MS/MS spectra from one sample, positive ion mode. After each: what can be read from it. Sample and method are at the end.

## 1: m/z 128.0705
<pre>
55.0546 [3%];
56.0498 [17%] (C3H6N+);
57.0450 [4%];
67.0544 [2%];
72.0444 [10%] (C3H6NO+);
82.0651 [19%] (C5H8N+);
84.0808 [83%] (C5H10N+);
86.0601 [2%];
100.0245 [3%];
100.0392 [11%] (C4H6NO2+);
100.0756 [20%] (C5H10NO+);
105.0034 [3%];
110.0600 [3%];
128.0706 [100%] (C6H10NO2+ precursor)
</pre>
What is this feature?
Composition C6H10NO2+; not identified further. Eluted at 415 s.

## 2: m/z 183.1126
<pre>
56.0498 [5%] (C3H6N+);
86.0600 [3%];
96.0444 [5%] (C5H6NO+);
98.0600 [9%] (C5H8NO+);
100.0756 [56%] (C5H10NO+);
123.0916 [23%] (C7H11N2+);
124.0756 [100%] (C7H10NO+);
141.1022 [25%] (C7H13N2O+);
165.1022 [1%];
183.1127 [30%] (C9H15N2O2+ precursor)
</pre>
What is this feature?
Composition C9H15N2O2+; not identified further. Eluted at 424 s.

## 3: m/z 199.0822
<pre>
72.0808 [10%] (C4H10N+);
74.0964 [6%];
84.0808 [3%];
100.0757 [2%];
112.0756 [59%] (C6H10NO+);
121.0759 [1%];
153.1020 [3%];
154.0610 [1%];
156.0641 [12%] (C5H8N4O2+•);
163.0866 [7%];
171.0876 [100%] (C6H11N4O2+);
171.1122 [3%];
181.0972 [9%];
181.1330 [2%]
</pre>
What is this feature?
C7H11N4O3+; most likely C7H10N4O3 as [M+H]+. No structure assigned. Likely class: Diazines. Eluted at 427 s.
Possible structures for C7H10N4O3 [M+H]+ (probability): 22% 6-Amino-5-(N-methylformylamino)-1-methyluracil, CN(C=O)c1c(N)n(C)c(=O)[nH]c1=O; 78% other

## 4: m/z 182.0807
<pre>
80.0493 [1%];
108.0443 [100%] (C6H6NO+);
109.0283 [2%];
121.0647 [1%];
122.0601 [1%];
140.0706 [21%] (C7H10NO2+);
141.0543 [2%];
150.0550 [6%] (C8H8NO2+);
154.0867 [1%];
164.0706 [3%];
182.0809 [96%] (C9H12NO3+ precursor)
</pre>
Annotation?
Composition C9H12NO3+; not identified further. Eluted at 453 s.

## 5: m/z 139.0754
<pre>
67.0544 [3%];
68.9972 [16%] (C3HO2+);
72.9371 [5%];
79.0542 [22%] (C6H7+);
91.0542 [12%] (C7H7+);
93.0699 [100%] (C7H9+);
95.0494 [5%] (C6H7O+);
97.0648 [52%] (C6H9O+);
111.0077 [10%];
113.9634 [5%];
121.0283 [8%];
121.0648 [10%] (C8H9O+);
122.0597 [7%];
139.0753 [19%] (C8H11O2+ precursor)
</pre>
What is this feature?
C8H11O2+; most likely C8H10O2 as [M+H]+. No structure assigned. Eluted at 441 s.

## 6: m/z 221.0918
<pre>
109.0646 [2%];
122.0270 [3%];
130.0651 [7%] (C9H8N+);
132.0444 [3%];
157.0764 [3%];
158.0599 [14%] (C10H8NO+);
163.0390 [2%];
164.0376 [1%];
175.0866 [100%] (C10H11N2O+);
176.0705 [1%];
186.0547 [1%];
203.0827 [2%];
204.0655 [4%];
221.0922 [45%] (C11H13N2O3+ precursor)
</pre>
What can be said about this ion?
C11H13N2O3+; most likely C11H12N2O3 as [M+H]+. No structure assigned. Eluted at 448 s.
Possible structures for C11H12N2O3 [M+H]+ (probability): 59% Oxindolylalanine, NC(CC1C(=O)Nc2ccccc21)C(=O)O; 4% O=C(O)C1CC2c3ccccc3NOC2N1; 4% 2-(3-amino-2-oxo-3,4-dihydro-1H-quinolin-4-yl)acetic acid, NC1C(=O)Nc2ccccc2C1CC(=O)O; 3% O=C(O)C1CC2(O)c3ccccc3NC2N1; 30% other

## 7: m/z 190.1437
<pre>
58.0654 [6%] (C3H8N+);
69.0700 [2%];
83.0491 [1%];
86.0965 [5%] (C5H12N+);
87.0999 [1%];
126.0913 [7%] (C7H12NO+);
126.1277 [20%] (C8H16N+);
144.1383 [100%] (C8H18NO+);
172.0968 [1%];
172.1330 [7%] (C9H18NO2+);
190.1437 [37%] (C9H20NO3+ precursor)
</pre>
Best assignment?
C9H20NO3+; most likely C9H19NO3 as [M+H]+. No structure assigned. Eluted at 421 s.
Possible structures for C9H19NO3 [M+H]+ (probability): 19% 2-(2-hydroxypropylamino)-3-methylpentanoic acid, CCC(C)C(NCC(C)O)C(=O)O; 13% 2-(2-hydroxypropylamino)hexanoic acid, CCCCC(NCC(C)O)C(=O)O; 4% 2-(2-hydroxypropylamino)-4-methylpentanoic acid, CC(C)CC(NCC(C)O)C(=O)O; 64% other

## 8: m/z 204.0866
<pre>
60.0446 [9%] (C2H6NO+);
69.0700 [9%] (C5H9+);
84.0444 [37%] (C4H6NO+);
124.0757 [41%] (C7H10NO+);
126.0549 [100%] (C6H8NO2+);
138.0550 [18%] (C7H8NO2+);
140.0705 [49%] (C7H10NO2+);
144.0655 [25%] (C6H10NO3+);
158.0268 [11%];
160.0755 [11%];
162.0549 [49%];
186.0559 [6%];
186.0760 [9%] (C8H12NO4+);
204.0850 [17%] (C8H14NO5+ precursor)
</pre>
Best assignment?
Composition C8H14NO5+; not identified further. Eluted at 433 s.
Possible structures (probability): 30% N-Acetyl-D-Mannosamine, CC(=O)NC(C=O)C(O)C(O)C(O)CO as [M+H-H2O]+; 13% N-acetylglucosamine, CC(=O)NC1C(O)OC(CO)C(O)C1O as [M+H-H2O]+; 7% CC1=NC2C(O1)OC(CO)C(O)C2O as [M+H]+; 4% CC(=O)NC1C2OCC(O2)C(O)C1O as [M+H]+; 46% other

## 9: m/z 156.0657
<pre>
69.0700 [7%] (C5H9+);
71.0492 [4%] (C4H7O+);
81.0335 [7%] (C5H5O+);
86.0964 [17%];
88.0757 [4%];
95.0492 [3%];
96.0444 [12%] (C5H6NO+);
100.0756 [8%] (C5H10NO+);
110.0600 [100%] (C6H8NO+);
110.0965 [5%];
112.0758 [5%] (C6H10NO+);
138.0549 [15%] (C7H8NO2+);
138.0911 [9%];
156.0656 [62%] (C7H10NO3+ precursor)
</pre>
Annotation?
C7H10NO3+; most likely C7H9NO3 as [M+H]+. No structure assigned. Eluted at 438 s.

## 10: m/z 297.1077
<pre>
70.0288 [49%] (C3H4NO+);
74.0236 [9%] (C2H4NO2+);
88.0392 [4%] (C3H6NO2+);
107.0490 [3%];
119.0490 [2%];
123.0437 [3%];
136.0756 [90%] (C8H10NO+);
165.0545 [57%] (C9H9O3+);
182.0810 [80%] (C9H12NO3+);
205.0968 [10%] (C11H13N2O2+);
233.0918 [3%];
234.0761 [4%] (C12H12NO4+);
251.1022 [100%] (C12H15N2O4+);
297.1087 [32%] (C13H17N2O6+ precursor)
</pre>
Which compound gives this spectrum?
Composition C13H17N2O6+; not identified further. Eluted at 431 s.

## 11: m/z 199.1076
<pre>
61.0287 [3%] (C2H5O2+);
74.0963 [1%];
109.0761 [7%] (C6H9N2+);
121.0760 [24%] (C7H9N2+);
125.0710 [1%];
133.0761 [3%] (C8H9N2+);
135.0916 [14%] (C8H11N2+);
137.0710 [5%] (C7H9N2O+);
145.0763 [2%];
151.0865 [3%] (C8H11N2O+);
153.1024 [1%];
163.0865 [63%] (C9H11N2O+);
181.0971 [45%] (C9H13N2O2+);
199.1077 [100%] (C9H15N2O3+ precursor)
</pre>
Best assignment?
Composition C9H15N2O3+; not identified further. Eluted at 435 s.

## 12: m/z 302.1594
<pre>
60.0810 [11%] (C3H10N+);
71.0492 [3%] (C4H7O+);
85.0284 [22%] (C4H5O2+);
113.0596 [14%] (C6H9O2+);
123.0439 [2%] (C7H7O2+);
132.0654 [1%];
141.0546 [4%] (C7H9O3+);
144.1020 [2%] (C7H14NO2+);
148.0045 [2%];
159.0651 [4%] (C7H11O4+);
197.0808 [20%] (C10H13O4+);
225.0755 [10%] (C11H13O5+);
243.0862 [16%] (C11H15O6+);
302.1597 [100%] (C14H24NO6+ precursor)
</pre>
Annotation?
Level 3: CAR 7:2;O2 | C14H23NO6 | [M+H]+. Only the carbons, unsaturation and extra oxygens of the chain are known. Eluted at 463 s.

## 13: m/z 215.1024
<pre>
56.0498 [1%];
60.0447 [5%] (C2H6NO+);
72.0807 [1%];
82.0650 [1%];
84.0807 [70%] (C5H10N+);
98.0601 [3%];
100.0757 [6%] (C5H10NO+);
110.0603 [2%];
127.0866 [74%] (C6H11N2O+);
128.0705 [100%] (C6H10NO2+);
129.1022 [3%];
145.0971 [2%];
173.0920 [58%] (C7H13N2O3+)
</pre>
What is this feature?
Composition C9H15N2O4+; not identified further. Eluted at 414 s.

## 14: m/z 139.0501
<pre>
68.9972 [1%];
70.0652 [3%];
72.9371 [1%];
78.0339 [3%] (C5H4N+);
94.0286 [2%];
96.0441 [2%];
111.0440 [2%];
112.0391 [1%];
113.9638 [1%];
121.0286 [2%];
121.0389 [3%] (C6H5N2O+);
122.0236 [64%] (C6H4NO2+);
122.0598 [2%];
139.0502 [100%] (C6H7N2O2+ precursor)
</pre>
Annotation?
Composition C6H7N2O2+; not identified further. Eluted at 415 s.

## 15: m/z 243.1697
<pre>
69.0699 [20%] (C5H9+);
84.0444 [7%] (C4H6NO+);
86.0963 [8%] (C5H12N+);
97.0647 [10%] (C6H9O+);
98.0967 [17%] (C6H12N+);
100.1120 [9%] (C6H14N+);
130.0862 [53%] (C6H12NO2+);
132.1016 [7%] (C6H14NO2+);
197.1280 [13%] (C10H17N2O2+);
208.1330 [12%] (C12H18NO2+);
225.1241 [27%];
225.1595 [11%] (C12H21N2O2+);
226.1435 [48%] (C12H20NO3+);
243.1702 [100%] (C12H23N2O3+ precursor)
</pre>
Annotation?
Composition C12H23N2O3+; not identified further. Eluted at 472 s.

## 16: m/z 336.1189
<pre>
70.0287 [3%];
99.0549 [8%] (C4H7N2O+);
127.0502 [39%] (C5H7N2O2+);
136.0757 [54%] (C8H10NO+);
146.0448 [2%];
148.0759 [12%] (C9H10NO+);
155.0452 [8%] (C6H7N2O3+);
159.0650 [4%] (C7H11O4+);
182.0811 [2%];
233.0908 [2%];
261.0854 [3%];
290.1132 [100%] (C14H16N3O4+);
318.1043 [4%];
336.1146 [5%]
</pre>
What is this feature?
C15H18N3O6+; most likely C15H17N3O6 as [M+H]+. No structure assigned. Eluted at 448 s.
Possible structures for C15H17N3O6 [M+H]+ (probability): 7% NC1CC(=O)N(CC(=O)NC(Cc2ccc(O)cc2)C(=O)O)C1=O (in silico); 6% CN1CC(=O)N(CC(=O)NC(Cc2ccc(O)cc2)C(=O)O)C1=O (in silico); 87% other

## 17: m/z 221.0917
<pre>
81.0335 [2%] (C5H5O+);
87.0438 [2%] (C4H7O2+);
125.0235 [5%] (C6H5O3+);
131.0162 [2%];
132.0193 [2%];
135.0917 [2%] (C8H11N2+);
146.0599 [16%] (C9H8NO+);
175.0863 [7%] (C10H11N2O+);
178.1059 [2%];
193.0974 [12%] (C10H13N2O2+);
203.0371 [4%];
203.0811 [12%] (C11H11N2O2+);
215.9717 [3%];
221.0920 [100%] (C11H13N2O3+ precursor)
</pre>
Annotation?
C11H13N2O3+; most likely C11H12N2O3 as [M+H]+. No structure assigned. Eluted at 431 s.

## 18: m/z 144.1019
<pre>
55.0545 [2%];
58.0654 [2%];
69.0336 [6%] (C4H5O+);
70.0653 [1%];
72.0808 [6%] (C4H10N+);
83.0854 [1%];
84.0808 [1%];
85.0284 [1%];
98.0600 [11%] (C5H8NO+);
98.0964 [6%] (C6H12N+);
126.0551 [10%];
126.0913 [100%] (C7H12NO+);
144.1019 [41%] (C7H14NO2+ precursor)
</pre>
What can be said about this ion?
Composition C7H14NO2+; not identified further. Eluted at 461 s.

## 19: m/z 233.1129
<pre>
55.0546 [1%];
70.0288 [20%] (C3H4NO+);
72.0808 [54%] (C4H10N+);
74.0236 [11%] (C2H4NO2+);
88.0393 [5%] (C3H6NO2+);
116.0342 [2%];
118.0862 [45%] (C5H12NO2+);
141.1022 [9%] (C7H13N2O+);
142.0865 [2%];
169.0974 [3%];
170.0811 [2%];
187.1077 [100%] (C8H15N2O3+);
215.1024 [5%] (C9H15N2O4+);
233.1128 [28%] (C9H17N2O5+ precursor)
</pre>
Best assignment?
Composition C9H17N2O5+; not identified further. Eluted at 416 s.

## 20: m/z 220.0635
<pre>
56.0496 [2%];
84.0443 [15%] (C4H6NO+);
88.0392 [87%] (C3H6NO2+);
112.0393 [5%] (C5H6NO2+);
114.0373 [4%];
126.0220 [2%];
130.0499 [100%] (C5H8NO3+);
140.0705 [16%] (C7H10NO2+);
142.0319 [2%];
160.0426 [2%];
174.0576 [4%] (C7H12NO2S+);
174.1492 [4%];
178.0533 [4%] (C6H12NO3S+);
220.0619 [4%] (C8H14NO4S+ precursor)
</pre>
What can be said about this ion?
Composition C8H14NO4S+; not identified further. Eluted at 423 s.

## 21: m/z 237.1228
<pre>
84.0808 [88%] (C5H10N+);
86.0963 [7%] (C5H12N+);
108.0444 [100%] (C6H6NO+);
120.0809 [5%] (C8H10N+);
130.0863 [42%] (C6H12NO2+);
137.0599 [15%] (C8H9O2+);
148.1121 [72%] (C10H14N+);
173.0811 [10%];
175.1227 [4%] (C11H15N2+);
191.1182 [5%] (C11H15N2O+);
192.1019 [55%] (C11H14NO2+);
209.1282 [8%] (C11H17N2O2+);
219.0677 [7%];
237.1240 [32%] (C12H17N2O3+ precursor)
</pre>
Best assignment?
Composition C12H17N2O3+; not identified further. Eluted at 459 s.

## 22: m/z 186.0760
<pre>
84.0444 [13%] (C4H6NO+);
85.0284 [9%] (C4H5O2+);
98.0599 [29%] (C5H8NO+);
114.0547 [10%] (C5H8NO2+);
116.0705 [13%] (C5H10NO2+);
124.0392 [20%] (C6H6NO2+);
126.0548 [85%] (C6H8NO2+);
126.0913 [11%];
140.0706 [54%] (C7H10NO2+);
144.0655 [100%] (C6H10NO3+);
168.0654 [33%] (C8H10NO3+);
168.1018 [9%];
169.1057 [15%];
186.0759 [63%] (C8H12NO4+ precursor)
</pre>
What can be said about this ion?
Composition C8H12NO4+; not identified further. Eluted at 422 s.

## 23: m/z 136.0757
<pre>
57.0701 [2%];
80.0494 [11%] (C5H6N+);
91.0542 [10%] (C7H7+);
92.0493 [1%];
94.0651 [14%] (C6H8N+);
95.0128 [2%];
108.0443 [4%] (C6H6NO+);
108.0524 [3%];
117.0573 [1%];
118.0650 [100%] (C8H8N+);
136.0756 [76%] (C8H10NO+ precursor)
</pre>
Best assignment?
Composition C8H10NO+; not identified further. May be an in-source fragment. Eluted at 436 s.

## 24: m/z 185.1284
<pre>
98.0599 [4%];
100.0756 [7%] (C5H10NO+);
125.1073 [33%] (C7H13N2+);
126.0913 [100%] (C7H12NO+);
143.1179 [21%] (C7H15N2O+);
167.1179 [2%];
185.1284 [40%] (C9H17N2O2+ precursor)
</pre>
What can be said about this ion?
Composition C9H17N2O2+; not identified further. Eluted at 472 s.

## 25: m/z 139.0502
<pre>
66.0340 [5%] (C4H4N+);
68.0497 [1%];
68.9972 [2%];
93.0446 [2%];
95.0603 [22%] (C5H7N2+);
97.0647 [1%];
111.0077 [2%];
111.0553 [100%] (C5H7N2O+);
139.0501 [49%] (C6H7N2O2+ precursor)
</pre>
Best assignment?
C6H7N2O2+; most likely C6H6N2O2 as [M+H]+. No structure assigned. Likely class: Diazines. Eluted at 457 s.
Possible structures for C6H6N2O2 [M+H]+ (probability): 13% 5-methylpyrazine-2-carboxylic acid, Cc1cnc(C(=O)O)cn1; 87% other

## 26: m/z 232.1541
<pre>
60.0810 [14%] (C3H10N+);
71.0491 [2%] (C4H7O+);
85.0283 [100%] (C4H5O2+);
144.1018 [2%] (C7H14NO2+);
173.0808 [37%] (C8H13O4+);
232.1540 [94%] (C11H22NO4+ precursor)
</pre>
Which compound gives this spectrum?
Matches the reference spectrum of CAR 4:0: C11H22NO4, ion [M]+. The spectrum gives chain length, not branching or attachment site. Eluted at 467 s.

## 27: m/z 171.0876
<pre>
57.0338 [2%];
68.9972 [4%] (C3HO2+);
72.0444 [4%] (C3H6NO+);
83.0854 [1%];
84.0808 [1%];
85.0284 [3%] (C4H5O2+);
89.0708 [8%] (C3H9N2O+);
102.0661 [6%] (C3H8N3O+);
112.0756 [9%];
153.0739 [1%];
154.0610 [2%];
155.0562 [3%] (C5H7N4O2+);
156.0640 [67%] (C5H8N4O2+•);
171.0875 [100%] (C6H11N4O2+ precursor)
</pre>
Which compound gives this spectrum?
Composition C6H11N4O2+; not identified further. May be an in-source fragment. Eluted at 427 s.

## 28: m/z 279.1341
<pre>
70.0652 [7%] (C4H8N+ pyrrolinium (proline/pyrrolidine immonium));
91.0542 [1%] (C7H7+ benzyl/tropylium);
114.0549 [4%] (C5H8NO2+);
116.0706 [100%] (C5H10NO2+);
119.0493 [1%] (C8H7O+);
120.0807 [11%] (C8H10N+ phenylalanine immonium);
121.0648 [2%] (C8H9O+);
132.0655 [14%] (C5H10NO3+);
136.0757 [89%] (C8H10NO+ tyrosine immonium);
147.0441 [4%] (C9H7O2+);
233.0692 [1%];
251.0804 [1%];
262.1068 [4%] (C14H16NO4+);
279.1337 [27%] (C14H19N2O4+ precursor)
</pre>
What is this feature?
C14H18N2O4, seen as [M+H]+. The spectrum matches tyrosyl-proline, NC(Cc1ccc(O)cc1)C(=O)N1CCCC1C(=O)O (MSI level 2). Eluted at 456 s.

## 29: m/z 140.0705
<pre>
55.0186 [2%];
69.0703 [2%];
94.0650 [6%] (C6H8N+);
96.0160 [5%];
96.0443 [23%] (C5H6NO+);
98.9841 [3%];
104.0494 [5%] (C7H6N+);
112.0214 [5%];
112.0756 [13%] (C6H10NO+);
116.9647 [8%];
116.9722 [6%];
122.0600 [85%] (C7H8NO+);
138.0550 [8%];
140.0706 [100%] (C7H10NO2+ precursor)
</pre>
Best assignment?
Composition C7H10NO2+; not identified further. Eluted at 448 s.

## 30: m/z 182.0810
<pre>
70.0661 [2%];
96.0443 [9%] (C5H6NO+);
116.9659 [3%];
122.0605 [2%];
136.0511 [3%];
136.0758 [14%] (C8H10NO+);
136.0869 [2%];
139.9821 [5%];
154.0965 [2%];
154.1074 [4%];
164.0704 [87%] (C9H10NO2+);
164.1060 [2%];
165.0657 [3%];
182.0806 [100%] (C9H12NO3+ precursor)
</pre>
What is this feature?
Composition C9H12NO3+; not identified further. Eluted at 431 s.

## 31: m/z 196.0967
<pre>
70.0652 [2%] (C4H8N+);
80.0494 [7%] (C5H6N+);
110.0598 [2%] (C6H8NO+);
138.0183 [2%] (C6H4NO3+);
138.0553 [3%] (C7H8NO2+);
150.0547 [4%] (C8H8NO2+);
150.0912 [8%] (C9H12NO+);
151.0757 [4%] (C9H11O2+);
154.0862 [7%] (C8H12NO2+);
166.0499 [2%] (C8H8NO3+);
178.0509 [4%];
178.0856 [37%] (C10H12NO2+);
179.0701 [38%] (C10H11O3+);
196.0964 [100%] (C10H14NO3+ precursor)
</pre>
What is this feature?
C10H14NO3+; most likely C10H13NO3 as [M+H]+. No structure assigned. Eluted at 464 s.

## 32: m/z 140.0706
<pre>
68.0496 [2%];
82.0287 [4%] (C4H4NO+);
85.0105 [2%];
96.0443 [100%] (C5H6NO+);
112.0215 [24%];
116.9649 [2%];
116.9735 [2%];
122.0602 [2%];
138.0547 [2%];
140.0705 [30%] (C7H10NO2+ precursor)
</pre>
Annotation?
Composition C7H10NO2+; not identified further. Eluted at 436 s.

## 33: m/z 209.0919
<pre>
74.0237 [15%] (C2H4NO2+);
88.0393 [5%] (C3H6NO2+);
94.0651 [100%] (C6H8N+);
99.0077 [8%] (C4H3O3+);
118.0650 [5%] (C8H8N+);
120.0443 [18%] (C7H6NO+);
136.0757 [42%] (C8H10NO+);
146.0600 [48%] (C9H8NO+);
150.0550 [25%] (C8H8NO2+);
163.0865 [18%] (C9H11N2O+);
164.0706 [9%] (C9H10NO2+);
174.0550 [25%] (C10H8NO2+);
192.0654 [78%] (C10H10NO3+);
209.0915 [12%] (C10H13N2O3+ precursor)
</pre>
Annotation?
Level 2: Kynurenine | C10H12N2O3 | [M+H]+ | Nc1ccccc1C(=O)CC(N)C(=O)O A positional isomer or stereoisomer could give the same spectrum. Eluted at 435 s.

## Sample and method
Sample origin: Homo sapiens
Treatment: smokers
Material: urine
Method: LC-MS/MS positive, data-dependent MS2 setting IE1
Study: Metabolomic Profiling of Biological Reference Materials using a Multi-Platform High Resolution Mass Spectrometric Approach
Tags: Metabolomics, Biofluid
